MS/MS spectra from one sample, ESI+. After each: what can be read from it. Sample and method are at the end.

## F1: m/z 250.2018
* 157.123 [100] C9H17O2+ (C3H11NO2 lost)
* 233.175 [52] C12H25O4+ (NH3 lost)
* 99.081 [52] C6H11O+
* 115.075 [48] C6H11O2+
* 81.070 [22] C6H9+
* 117.091 [18] C6H13O2+
* 97.065 [10] C6H9O+
* 101.096 [10] C6H13O+
* 79.054 [4]
* 175.133 [3]
* 218.081 [3]
* 176.107 [3]
* 87.044 [3]
ID: C12H28NO4+; most likely C12H24O4 as [M+NH4]+. No structure assigned. Estimated probability 0.97. Elutes at 377 s.

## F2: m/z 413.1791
* 413.179 [100] C18H30NaO9+ (precursor)
* 227.089 [31] C9H16NaO5+
* 267.121 [15] C12H20NaO5+
* 187.097 [10] C9H15O4+
* 111.044 [7] C6H7O2+
* 245.139 [5] C12H21O5+
* 209.079 [4] C9H14NaO4+
* 101.060 [4] C5H9O2+
* 169.047 [4] C6H10NaO4+
* 129.055 [3] C6H9O3+
* 259.190 [2] C14H27O4+
* 169.086 [2] C9H13O3+
* 83.049 [2] C5H7O+
* 191.069 [2] C9H12NaO3+
* 95.086 [1] C7H11+
* 258.186 [1]
* 395.277 [1]
* 271.188 [1]
ID: C18H30NaO9+; most likely C18H30O9 as [M+Na]+. No structure assigned. Estimated probability 0.95. Elutes at 404 s.

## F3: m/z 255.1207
* 255.121 [100] C11H20NaO5+ (precursor)
* 139.112 [8] C9H15O+
* 121.101 [7] C9H13+
* 195.102 [7] C11H15O3+ (H5NaO2 lost)
* 100.076 [7]
* 149.096 [7] C10H13O+
* 123.081 [6] C8H11O+
* 209.117 [6]
* 95.086 [6] C7H11+
* 237.112 [6]
* 177.091 [6] C11H13O2+ (H7NaO3 lost)
* 97.065 [6] C6H9O+
* 191.106 [5]
* 237.196 [5]
* 107.086 [5] C8H11+
* 109.101 [4] C8H13+
* 135.081 [4] C9H11O+
* 173.084 [4]
ID: C11H20NaO5+; most likely C11H20O5 as [M+Na]+. No structure assigned. This ion alone may not settle the call. Estimated probability 0.92. Elutes at 341 s.

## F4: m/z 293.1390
* 149.024 [100] C8H5O3+
* 101.060 [38] C5H9O2+
* 293.139 [20] C16H21O5+ (precursor)
* 275.128 [11] C16H19O4+ (H2O lost)
* 229.123 [8] C15H17O2+ (CH2O2 + H2O lost)
* 203.070 [7] C12H11O3+ (C4H10O2 lost)
* 275.164 [6]
* 159.117 [6] C12H15+
* 123.081 [6] C8H11O+
* 247.132 [6] C15H19O3+ (CH2O2 lost)
* 187.112 [5] C13H15O+
* 257.154 [5]
* 119.086 [5] C9H11+
* 215.107 [5] C14H15O2+ (C2H6O3 lost)
* 107.085 [5] C8H11+
* 173.097 [5] C12H13O+
* 201.128 [5] C14H17O+ (C2H4O4 lost)
* 109.065 [5] C7H9O+
ID: Ion formula C16H21O5+; adduct and structure open. Estimated probability 1.00. Elutes at 385 s.

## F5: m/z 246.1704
* 154.123 [100] C9H16NO+ (C3H8O3 lost)
* 246.170 [42] C12H24NO4+ (precursor)
* 109.101 [34] C8H13+
* 228.160 [24] C12H22NO3+ (H2O lost)
* 229.144 [16] C12H21O4+ (NH3 lost)
* 137.096 [10] C9H13O+
* 172.133 [10] C9H18NO2+ (C3H6O2 lost)
* 119.086 [8] C9H11+
* 91.054 [6] C7H7+
* 95.086 [6] C7H11+
* 136.112 [5] C9H14N+
* 93.070 [5] C7H9+
* 111.117 [4]
* 125.096 [4]
ID: Ion formula C12H24NO4+; adduct and structure open. Estimated probability 1.00. Elutes at 399 s.

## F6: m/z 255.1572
* 255.158 [100] C12H24NaO4+ (precursor)
* 123.081 [36] C8H11O+
* 139.076 [34] C8H11O2+
* 195.102 [23]
* 177.128 [23] C12H17O+ (H7NaO3 lost)
* 159.117 [22] C12H15+ (H9NaO4 lost)
* 179.107 [22]
* 97.065 [21] C6H9O+
* 137.096 [21] C9H13O+
* 121.101 [20] C9H13+
* 237.148 [18]
* 95.086 [18] C7H11+
* 107.086 [18] C8H11+
* 219.139 [18]
* 93.070 [18] C7H9+
* 149.096 [18] C10H13O+
* 119.086 [17] C9H11+
* 177.091 [17]
ID: Ion formula C12H24NaO4+; adduct and structure open. This ion alone may not settle the call. Estimated probability 0.97. Elutes at 382 s.

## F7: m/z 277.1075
* 121.029 [100] C7H5O2+
* 217.086 [34] C13H13O3+ (C2H4O2 lost)
* 259.097 [25] C15H15O4+ (H2O lost)
* 231.102 [22] C14H15O3+ (CH2O2 lost)
* 123.044 [18] C7H7O2+
* 189.091 [17] C12H13O2+ (C3H4O3 lost)
* 135.081 [13] C9H11O+
* 183.065 [12] C9H11O4+ (C6H6O lost)
* 171.081 [8] C12H11O+
* 121.065 [8] C8H9O+
* 277.108 [7] C15H17O5+ (precursor)
* 213.091 [7] C14H13O2+ (CH2O2 + H2O lost)
* 161.096 [5] C11H13O+
* 231.136 [4]
* 173.096 [4]
* 205.098 [4]
* 259.134 [3]
* 185.096 [3]
ID: C15H17O5+; most likely C15H16O5 as [M+H]+. No structure assigned. Estimated probability 0.91. Elutes at 351 s.

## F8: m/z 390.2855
* 390.286 [100] C20H40NO6+ (precursor)
* 85.029 [85] C4H5O2+
* 145.050 [25] C6H9O4+
* 95.086 [15] C7H11+
* 151.148 [13] C11H19+
* 169.159 [13] C11H21O+
* 144.102 [7] C7H14NO2+
* 81.070 [6] C6H9+
* 83.086 [5] C6H11+
* 109.101 [5] C8H13+
* 204.123 [4] C9H18NO4+
ID: Level 3: CAR 13:0;O2 | C20H39NO6 | [M+H]+. Elutes at 337 s.

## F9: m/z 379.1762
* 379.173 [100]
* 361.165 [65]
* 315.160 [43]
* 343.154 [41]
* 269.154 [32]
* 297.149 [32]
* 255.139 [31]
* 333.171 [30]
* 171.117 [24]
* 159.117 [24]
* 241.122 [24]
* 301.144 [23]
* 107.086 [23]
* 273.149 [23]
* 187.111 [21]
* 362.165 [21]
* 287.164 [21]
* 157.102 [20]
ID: Unknown. Elutes at 389 s.

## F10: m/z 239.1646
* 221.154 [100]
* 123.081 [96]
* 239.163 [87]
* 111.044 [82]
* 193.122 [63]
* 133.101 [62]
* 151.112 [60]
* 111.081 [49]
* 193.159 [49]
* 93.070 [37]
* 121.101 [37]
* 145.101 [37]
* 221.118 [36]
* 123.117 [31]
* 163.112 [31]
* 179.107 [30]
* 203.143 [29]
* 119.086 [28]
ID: Unknown. Elutes at 361 s.

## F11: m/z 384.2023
* 349.165 [100] C19H25O6+ (H2O + NH3 lost)
* 331.155 [62] C19H23O5+ (2 H2O + NH3 lost)
* 303.160 [47] C18H23O4+ (CH7NO3 lost)
* 367.176 [45] C19H27O7+ (NH3 lost)
* 321.170 [32] C18H25O5+ (CH5NO2 lost)
* 349.128 [27]
* 285.149 [26] C18H21O3+ (CH9NO4 lost)
* 321.134 [24] C17H21O6+ (C2H9NO lost)
* 367.138 [23]
* 243.138 [21] C16H19O2+
* 313.144 [21] C19H21O4+ (H9NO3 lost)
* 303.123 [19] C17H19O5+ (C2H11NO2 lost)
* 257.154 [18] C17H21O2+
* 289.144 [18] C17H21O4+ (C2H9NO3 lost)
* 307.155 [17] C17H23O5+ (C2H7NO2 lost)
* 261.149 [16] C16H21O3+
* 229.123 [14]
* 275.128 [14] C16H19O4+
ID: C19H30NO7+; most likely C19H26O7 as [M+NH4]+. No structure assigned. Estimated probability 0.97. Elutes at 364 s.

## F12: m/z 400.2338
* 319.191 [100] C19H27O4+ (CH7NO3 lost)
* 365.159 [84]
* 365.197 [83]
* 347.186 [83] C20H27O5+ (2 H2O + NH3 lost)
* 319.154 [65] C18H23O5+ (C2H11NO2 lost)
* 347.149 [54]
* 301.180 [51] C19H25O3+ (CH9NO4 lost)
* 329.175 [51] C20H25O4+ (H9NO3 lost)
* 337.165 [39] C18H25O6+ (C2H9NO lost)
* 301.144 [35] C18H21O4+ (C2H13NO3 lost)
* 383.170 [35]
* 283.169 [33] C19H23O2+
* 311.163 [32]
* 293.176 [32]
* 273.149 [30] C17H21O3+
* 165.091 [27] C10H13O2+
* 259.133 [26]
* 305.139 [26] C17H21O5+ (C3H13NO2 lost)
ID: C20H34NO7+; most likely C20H30O7 as [M+NH4]+. No structure assigned. Estimated probability 0.92. Elutes at 363 s.

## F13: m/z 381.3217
* 191.164 [100] C10H23O3+
* 115.112 [96] C7H15O+
* 173.154 [19] C10H21O2+
* 97.101 [6] C7H13+
* 117.091 [6] C6H13O2+
* 363.181 [4]
* 345.169 [3]
* 317.175 [3]
ID: Ion formula C20H45O6+; adduct and structure open. Class: Organooxygen compounds. Estimated probability 0.99. Elutes at 414 s.

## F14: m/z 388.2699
* 388.270 [100] C20H38NO6+ (precursor)
* 85.029 [86] C4H5O2+
* 245.175 [42] C13H25O4+
* 163.148 [16] C12H19+
* 181.159 [13] C12H21O+
* 173.133 [7] C13H17+
* 311.186 [7] C17H27O5+ (C3H11NO lost)
* 227.164 [6] C13H23O3+
* 144.102 [6] C7H14NO2+
* 283.191 [6] C16H27O4+
* 81.070 [5] C6H9+
* 329.196 [4] C17H29O6+ (C3H9N lost)
* 95.086 [4] C7H11+
* 107.086 [4] C8H11+
* 121.101 [3]
* 83.086 [3]
ID: Lipid: CAR 13:1;O2 (C20H37NO6, [M+H]+). Only the carbons, unsaturation and extra oxygens of the chain are known. Elutes at 416 s.

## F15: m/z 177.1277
* 177.128 [100] C12H17O+ (precursor)
* 159.117 [74] C12H15+ (H2O lost)
* 95.086 [42] C7H11+ (C5H6O lost)
* 119.086 [26] C9H11+ (C3H6O lost)
* 109.065 [24] C7H9O+ (C5H8 lost)
* 133.101 [19] C10H13+ (C2H4O lost)
* 121.065 [17] C8H9O+ (C4H8 lost)
* 149.024 [15]
* 135.117 [15] C10H15+ (C2H2O lost)
* 131.086 [14] C10H11+ (C2H6O lost)
* 107.086 [13] C8H11+ (C4H6O lost)
* 95.049 [12] C6H7O+ (C6H10 lost)
* 93.070 [11] C7H9+ (C5H8O lost)
* 81.070 [8] C6H9+ (C6H8O lost)
* 135.081 [7] C9H11O+ (C3H6 lost)
* 91.054 [7] C7H7+ (C5H10O lost)
* 149.096 [7] C10H13O+ (C2H4 lost)
* 105.070 [7] C8H9+ (C4H8O lost)
ID: Ion formula C12H17O+; adduct and structure open. Estimated probability 1.00. Elutes at 380 s.

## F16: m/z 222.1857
* 177.128 [100] C12H17O+ (C2H7N lost)
* 222.186 [24] C14H24NO+ (precursor)
ID: Ion formula C14H24NO+; adduct and structure open. Estimated probability 0.99. Elutes at 376 s.

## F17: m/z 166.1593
* 166.159 [100] C11H20N+ (precursor)
* 81.070 [9] C6H9+ (C5H11N lost)
* 107.085 [8] C8H11+ (C3H9N lost)
* 149.133 [8] C11H17+ (NH3 lost)
* 96.081 [8] C6H10N+ (C5H10 lost)
* 93.070 [7] C7H9+ (C4H11N lost)
* 121.101 [6] C9H13+ (C2H7N lost)
* 110.097 [6] C7H12N+ (C4H8 lost)
* 95.086 [6] C7H11+ (C4H9N lost)
* 124.086 [5]
* 83.086 [4] C6H11+ (C5H9N lost)
* 148.084 [4]
* 79.055 [4] C6H7+ (C5H13N lost)
* 124.112 [4] C8H14N+ (C3H6 lost)
* 84.081 [4] C5H10N+ (C6H10 lost)
* 82.065 [4] C5H8N+ (C6H12 lost)
* 109.101 [3] C8H13+ (C3H7N lost)
* 107.049 [3]
ID: Ion formula C11H20N+; adduct and structure open. Possibly formed in the source. Estimated probability 0.98. Elutes at 400 s.

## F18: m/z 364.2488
* 364.249 [100] C21H34NO4+ (precursor)
* 81.070 [19] C6H9+
* 220.170 [17] C14H22NO+
* 194.154 [17] C12H20NO+
* 110.097 [9] C7H12N+
* 346.239 [7] C21H32NO3+ (H2O lost)
* 176.143 [5] C12H18N+
* 136.112 [5] C9H14N+
* 107.086 [5] C8H11+
* 93.070 [5] C7H9+
* 202.159 [4] C14H20N+
* 347.149 [4]
* 188.144 [4] C13H18N+
* 79.054 [4] C6H7+
* 99.081 [4] C6H11O+
* 105.070 [4] C8H9+
* 162.128 [4] C11H16N+
* 119.086 [4] C9H11+
ID: Ion formula C21H34NO4+; adduct and structure open. Estimated probability 0.99. Elutes at 356 s.

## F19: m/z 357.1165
* 297.095 [100] C12H18NaO7+ (C2H4O2 lost)
* 357.116 [67] C14H22NaO9+ (precursor)
* 159.066 [23] C7H11O4+
* 237.074 [11] C10H14NaO5+
* 275.112 [4] C12H19O7+ (C2H3NaO2 lost)
ID: C14H22NaO9+; most likely C14H22O9 as [M+Na]+. No structure assigned. Estimated probability 0.97. Elutes at 392 s.
Ranked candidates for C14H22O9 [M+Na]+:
[2-acetyloxy-3-(2,3-diacetyloxypropoxy)propyl] acetate, CC(=O)OCC(COCC(COC(C)=O)OC(C)=O)OC(C)=O, p=0.43
CC(=O)OCC(COC(C)=O)OCC(COC(C)=O)OC(C)=O, p=0.13
CC(=O)OCC(COC(C)=O)OC(COC(C)=O)COC(C)=O, p=0.09
none of these, p=0.35

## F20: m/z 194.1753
* 101.096 [100] C6H13O+ (C3H11NO2 lost)
* 135.044 [30]
* 177.149 [28] C9H21O3+ (NH3 lost)
* 153.055 [19]
* 109.065 [13]
* 159.138 [6] C9H19O2+ (H2O + NH3 lost)
* 176.106 [4]
* 162.055 [4]
* 153.091 [3]
* 107.049 [3]
* 152.071 [3]
ID: C9H24NO3+; most likely C9H20O3 as [M+NH4]+. No structure assigned. Class: Organooxygen compounds. Estimated probability 0.96. Elutes at 335 s.

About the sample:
Source given for the study: environmental samples
Instrument: Q Exactive
Preparation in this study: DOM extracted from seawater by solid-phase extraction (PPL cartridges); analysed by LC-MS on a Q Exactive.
Sample metadata: setting: coral reef; extract: solid-phase extraction (PPL); material: coral reef seawater dissolved organic matter; method: Q Exactive LC-MS
Study: DOM - Curacao Coral Reef
